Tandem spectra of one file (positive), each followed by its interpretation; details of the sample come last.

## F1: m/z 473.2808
417.218|100 "C24H34O4P+ loss of C4H8"
361.156|60 "C20H26O4P+ loss of C8H16"
473.281|11 "precursor"
305.093|10 "C16H18O4P+ loss of C12H24"
Assignment: C28H42O4P+; most likely C28H41O4P as [M+H]+. No structure assigned. Estimated probability 0.92. RT = 1737 s.
Chance of each structure for C28H41O4P [M+H]+: 0.40 CC(C)(C)c1cc2c(c(C(C)(C)C)c1)OP(=O)(O)Oc1c-2cc(C(C)(C)C)cc1C(C)(C)C; 0.03 CCCc1cc2c(c(C(C)(C)C)c1)OP(=O)(O)Oc1c(cc(CCC)cc1C(C)(C)C)CC2; 0.57 something else

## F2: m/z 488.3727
233.153|100 "C15H21O2+"
251.163|96 "C15H23O3+"
205.158|53 "C14H21O+"
209.153|19 "C13H21O2+"
135.080|18 "C9H11O+"
191.143|17 "C13H19O+"
195.137|16 "C12H19O2+"
345.205|14 "C21H29O4+ loss of C9H21N"
215.143|13 "C15H19O+"
149.096|12 "C10H13O+"
163.148|11 "C12H19+"
177.091|10 "C11H13O2+"
187.148|9 "C14H19+"
149.132|9 "C11H17+"
453.335|9 "C30H45O3+ loss of H2O + NH3"
181.085|9 "C10H13O3+"
165.164|8 "C12H21+"
135.116|7 "C10H15+"
Assignment: Composition C30H50NO4+; not identified further. Estimated probability 0.99. RT = 1876 s

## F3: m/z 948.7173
133.086|100 "C6H13O3+"
117.091|18 "C6H13O2+"
177.112|14 "C8H17O4+"
97.101|10 "C7H13+"
227.201|8 "C14H27O2+"
255.231|7 "C16H31O2+"
111.117|5 "C8H15+"
131.070|5 "C6H11O3+"
115.075|5 "C6H11O2+"
Assignment: C48H102NO16+; most likely C48H98O16 as [M+NH4]+. No structure assigned. Class: Organooxygen compounds. Estimated probability 0.90. RT = 1797 s.
Chance of each structure for C48H98O16 [M+NH4]+: 0.60 CCCCCCCCCCCCCCCCCCOCCOCCOCCOCCOCCOCCOCCOCCOCCOCCOCCOCCOCCOCCOCCO; 0.40 something else

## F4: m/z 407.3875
123.117|100 "C9H15+"
109.101|71 "C8H13+"
95.085|38 "C7H11+"
137.132|35 "C10H17+"
151.148|27 "C11H19+"
111.117|24 "C8H15+"
97.101|21 "C7H13+"
365.377|18 "C25H49O+ loss of C2H2O"
349.345|18 "C24H45O+ loss of C3H6O"
165.163|17 "C12H21+"
99.080|12 "C6H11O+"
135.117|11 "C10H15+"
149.132|11 "C11H17+"
121.101|11 "C9H13+"
389.375|10 "C27H49O+ loss of H2O"
125.132|9 "C9H17+"
177.164|9 "C13H21+"
163.147|8 "C12H19+"
Assignment: C27H51O2+; most likely C27H50O2 as [M+H]+. No structure assigned. Estimated probability 0.91. RT = 2041 s

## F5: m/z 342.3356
342.336|100 "precursor"
314.341|69 "C20H44NO+ loss of CO"
324.325|32 "C21H42NO+ loss of H2O"
Assignment: C21H44NO2+; most likely C21H43NO2 as [M+H]+. No structure assigned. Estimated probability 0.89. RT = 1917 s

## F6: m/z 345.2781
345.278|100 "precursor"
201.127|55 "C14H17O+ loss of C9H20O"
243.174|27 "C17H23O+ loss of C6H14O"
173.096|17 "C12H13O+ loss of C11H24O"
187.111|15 "C13H15O+ loss of C10H22O"
149.059|13 "C9H9O2+ loss of C14H28"
219.137|10 "C14H19O2+ loss of C9H18"
135.080|10 "C9H11O+"
159.080|7 "C11H11O+ loss of C12H26O"
177.091|6 "C11H13O2+ loss of C12H24"
175.111|4 "C12H15O+ loss of C11H22O"
205.122|4 "C13H17O2+ loss of C10H20"
191.106|3 "C12H15O2+ loss of C11H22"
149.096|3 "C10H13O+ loss of C13H24O"
215.143|3 "C15H19O+ loss of C8H18O"
Assignment: Precursor ion composition C23H37O2+; no structure assigned. RT = 1829 s

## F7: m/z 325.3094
109.101|100 "C8H13+"
95.085|84 "C7H11+"
97.101|77 "C7H13+"
123.116|73 "C9H15+"
111.117|58 "C8H15+"
97.065|44 "C6H9O+"
293.294|43
135.080|37
135.116|34 "C10H15+ loss of C11H26O2"
121.101|33 "C9H13+"
137.132|32 "C10H17+ loss of C11H24O2"
181.168|31
282.315|29
111.080|28 "C7H11O+"
163.147|26 "C12H19+ loss of C9H22O2"
151.148|24 "C11H19+ loss of C10H22O2"
125.095|24 "C8H13O+"
107.085|23 "C8H11+"
Assignment: C21H41O2+; most likely C21H40O2 as [M+H]+. No structure assigned. Estimated probability 0.87. RT = 1782 s

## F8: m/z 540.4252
340.321|100 "C21H42NO2+"
540.425|36 "precursor"
123.117|23 "C9H15+"
283.263|10 "C18H35O2+"
366.336|5 "C23H44NO2+ loss of C8H14O4"
300.290|5 "C18H38NO2+"
Assignment: C31H58NO6+; most likely C31H57NO6 as [M+H]+. No structure assigned. Estimated probability 0.92. RT = 1977 s.
Chance of each structure for C31H57NO6 [M+H]+: 0.22 CCCCCCCCCCCCCCCC(=O)OCCN1C(C)(C)CC(OC(=O)CCC(=O)O)CC1(C)C (in silico); 0.78 something else

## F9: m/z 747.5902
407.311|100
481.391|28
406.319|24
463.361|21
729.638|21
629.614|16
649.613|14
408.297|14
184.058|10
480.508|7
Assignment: Unassigned. RT = 1849 s

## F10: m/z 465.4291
447.419|100 "C30H55O2+ loss of H2O"
109.101|62 "C8H13+"
123.117|47 "C9H15+"
151.148|43 "C11H19+"
95.085|27 "C7H11+"
137.132|24 "C10H17+"
111.117|24 "C8H15+"
97.101|21 "C7H13+"
163.148|18 "C12H19+"
429.409|16 "C30H53O+ loss of 2 H2O"
191.179|14 "C14H23+"
111.080|14 "C7H11O+"
149.132|12 "C11H17+"
139.111|12 "C9H15O+"
165.163|12 "C12H21+"
125.132|12 "C9H17+"
121.101|11 "C9H13+"
177.163|10 "C13H21+"
Assignment: Composition C30H57O3+; not identified further. Estimated probability 0.97. RT = 1874 s

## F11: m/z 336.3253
319.299|100 "C22H39O+ loss of NH3"
336.326|94 "precursor"
301.289|53 "C22H37+ loss of H2O + NH3"
109.101|20 "C8H13+"
95.085|19 "C7H11+"
123.117|15 "C9H15+"
97.101|14 "C7H13+"
135.117|12 "C10H15+"
121.101|10 "C9H13+"
149.132|10 "C11H17+ loss of C11H25NO"
111.117|10 "C8H15+"
128.107|10 "C7H14NO+"
114.091|9 "C6H12NO+"
137.132|9 "C10H17+ loss of C12H25NO"
142.122|9 "C8H16NO+ loss of C14H26"
170.154|7 "C10H20NO+ loss of C12H22"
175.148|7 "C13H19+ loss of C9H23NO"
156.138|7 "C9H18NO+ loss of C13H24"
Assignment: Composition C22H42NO+; not identified further. Estimated probability 0.98. RT = 1898 s

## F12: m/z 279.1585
149.023|100 "C8H5O3+ loss of C8H18O"
Assignment: Level 3: C16H22O4 | [M+H]+ | Dibutyl phthalate or isomer | c1(C(=O)OCCCC)ccccc1C(=O)OCCCC. RT = 1992 s

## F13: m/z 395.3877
109.101|100 "C8H13+"
123.117|89 "C9H15+"
111.117|73 "C8H15+"
97.101|62 "C7H13+"
151.148|58 "C11H19+"
137.132|54 "C10H17+"
95.085|48 "C7H11+"
395.389|40 "precursor"
191.179|30 "C14H23+"
165.163|30 "C12H21+"
149.132|29 "C11H17+"
125.132|21 "C9H17+"
377.377|20 "C26H49O+ loss of H2O"
127.111|19 "C8H15O+"
163.148|15 "C12H19+"
177.163|15 "C13H21+"
135.117|14 "C10H15+"
121.101|13 "C9H13+"
Assignment: C26H51O2+; most likely C26H50O2 as [M+H]+. No structure assigned. Estimated probability 0.81. RT = 2021 s

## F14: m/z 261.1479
135.080|100 "C9H11O+ loss of C7H10O2"
121.101|10 "C9H13+ loss of C7H8O3"
107.085|9 "C8H11+ loss of C8H10O3"
243.174|8
149.096|8 "C10H13O+ loss of C6H8O2"
177.164|7 "C13H21+ loss of C3O3"
135.116|7 "C10H15+ loss of C6H6O3"
177.091|7 "C11H13O2+ loss of C5H8O"
163.111|6 "C11H15O+ loss of C5H6O2"
107.049|6 "C7H7O+ loss of C9H14O2"
149.060|6 "C9H9O2+ loss of C7H12O"
243.136|6
149.132|6 "C11H17+ loss of C5H4O3"
95.086|6 "C7H11+ loss of C9H10O3"
163.148|6 "C12H19+ loss of C4H2O3"
243.210|6
201.128|5 "C14H17O+ loss of C2H4O2"
123.081|5 "C8H11O+ loss of C8H10O2"
Assignment: Composition C16H21O3+; not identified further. Estimated probability 0.99. RT = 1926 s

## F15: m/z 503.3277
391.203|100 "C22H32O4P+ loss of C8H16"
347.176|100 "C20H28O3P+ loss of C10H20O"
447.265|52 "C26H40O4P+ loss of C4H8"
403.239|27 "C24H36O3P+ loss of C6H12O"
291.114|23 "C16H20O3P+"
441.291|20
385.229|15
151.111|9 "C10H15O+"
503.328|8 "precursor"
335.141|6 "C18H24O4P+ loss of C12H24"
329.165|6
251.164|5
241.098|5 "C12H18O3P+"
233.153|5
234.156|4
Assignment: C30H48O4P+; most likely C30H47O4P as [M+H]+. No structure assigned. Class: Benzene and substituted derivatives. Estimated probability 0.95. RT = 1975 s.
Chance of each structure for C30H47O4P [M+H]+: 0.29 bis(2,4-ditert-butylphenyl) 2-hydroxyethyl phosphite, CC(C)(C)c1ccc(OP(OCCO)Oc2ccc(C(C)(C)C)cc2C(C)(C)C)c(C(C)(C)C)c1; 0.71 something else

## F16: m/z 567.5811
284.294|100 "C18H38NO+"
312.297|50
311.294|27 "C20H39O2+"
Assignment: Composition C36H75N2O2+; not identified further. Estimated probability 0.94. RT = 1828 s

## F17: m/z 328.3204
310.310|100 "C20H40NO+ loss of H2O"
156.174|51 "C10H22N+ loss of C10H20O2"
215.070|49
212.237|46 "C14H30N+ loss of C6H12O2"
282.315|45 "C19H40N+ loss of CH2O2"
137.023|36
216.073|33
311.294|32 "C20H39O2+ loss of NH3"
97.101|12 "C7H13+"
138.027|11
105.033|10
184.206|9 "C12H26N+ loss of C8H16O2"
300.326|8 "C19H42NO+ loss of CO"
95.085|7 "C7H11+"
267.268|7 "C18H35O+ loss of C2H7NO"
111.117|6 "C8H15+"
184.169|5 "C11H22NO+ loss of C9H20O"
298.311|5 "C19H40NO+ loss of CH2O"
Assignment: C20H42NO2+; most likely C20H41NO2 as [M+H]+. No structure assigned. Estimated probability 0.96. RT = 1695 s

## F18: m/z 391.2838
149.023|100 "C8H5O3+"
123.117|58 "C9H15+"
109.101|58 "C8H13+"
95.085|33 "C7H11+"
137.096|31 "C9H13O+"
177.126|31 "C12H17O+"
121.101|30 "C9H13+"
149.059|30 "C9H9O2+"
137.132|28 "C10H17+"
97.101|28 "C7H13+"
279.193|24
111.117|23 "C8H15+"
333.315|22
306.181|21 "C18H26O4+•"
96.080|20
151.148|19 "C11H19+"
123.080|17 "C8H11O+"
149.132|16 "C11H17+"
Assignment: C24H39O4+; most likely C24H38O4 as [M+H]+. No structure assigned. Estimated probability 0.92. RT = 1726 s

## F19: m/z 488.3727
233.153|100 "C15H21O2+"
205.158|62 "C14H21O+"
251.164|53 "C15H23O3+"
149.096|35 "C10H13O+"
135.080|28 "C9H11O+"
177.091|24 "C11H13O2+"
191.143|22 "C13H19O+"
187.148|17 "C14H19+"
163.075|15 "C10H11O2+"
163.148|15 "C12H19+"
149.132|15 "C11H17+"
215.143|15 "C15H19O+"
121.101|13 "C9H13+"
181.086|13 "C10H13O3+"
123.080|12 "C8H11O+"
107.085|11 "C8H11+"
195.101|10 "C11H15O3+"
153.091|10 "C9H13O2+"
Assignment: C30H50NO4+; most likely C30H46O4 as [M+NH4]+. No structure assigned. Estimated probability 0.96. RT = 1813 s

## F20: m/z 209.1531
209.153|100 "precursor"
95.085|32 "C7H11+ loss of C6H10O2"
173.132|26 "C13H17+ loss of 2 H2O"
191.143|22 "C13H19O+ loss of H2O"
149.132|20 "C11H17+ loss of C2H4O2"
107.085|16 "C8H11+ loss of C5H10O2"
109.101|12 "C8H13+ loss of C5H8O2"
163.148|12 "C12H19+ loss of CH2O2"
93.070|9 "C7H9+ loss of C6H12O2"
131.085|9 "C10H11+ loss of C3H10O2"
100.112|8
147.117|8 "C11H15+ loss of C2H6O2"
121.101|6 "C9H13+ loss of C4H8O2"
97.065|6 "C6H9O+ loss of C7H12O"
135.080|5 "C9H11O+ loss of C4H10O"
182.190|5
133.101|4 "C10H13+ loss of C3H8O2"
149.096|4 "C10H13O+ loss of C3H8O"
Assignment: Composition C13H21O2+; not identified further. Estimated probability 1.00. RT = 1685 s

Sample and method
Species: Homo sapiens
Instrument: LTQ Orbitrap Velos
Sample metadata: treatment: mock infection (control); material: primary lung fibroblasts; method: lipidomics LC-MS/MS, HSST3 column, positive mode; time: 48 h
Project: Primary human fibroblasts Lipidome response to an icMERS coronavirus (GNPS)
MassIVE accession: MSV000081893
